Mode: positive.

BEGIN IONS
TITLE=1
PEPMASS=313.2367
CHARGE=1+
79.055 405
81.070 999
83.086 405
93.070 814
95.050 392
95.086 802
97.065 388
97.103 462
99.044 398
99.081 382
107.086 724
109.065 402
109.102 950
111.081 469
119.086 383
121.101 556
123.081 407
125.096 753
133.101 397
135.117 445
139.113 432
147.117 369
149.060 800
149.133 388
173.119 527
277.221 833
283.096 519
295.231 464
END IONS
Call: Ion formula C18H33O4+; adduct and structure open. RT = 231 s.
Peak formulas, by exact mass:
79.055 = C6H7+
81.070 = C6H9+
83.086 = C6H11+
93.070 = C7H9+
95.050 = C6H7O+
95.086 = C7H11+
97.065 = C6H9O+
99.044 = C5H7O2+
99.081 = C6H11O+
107.086 = C8H11+
109.065 = C7H9O+
109.102 = C8H13+
111.081 = C7H11O+
119.086 = C9H11+
121.101 = C9H13+
133.101 = C10H13+
135.117 = C10H15+
147.117 = C11H15+
149.060 = C9H9O2+
149.133 = C11H17+

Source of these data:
Source: Homo sapiens
MS platform: Q Exactive
Preparation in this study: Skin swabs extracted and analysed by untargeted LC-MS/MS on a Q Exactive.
This injection: material: skin swab
Study: MS Person Group 2
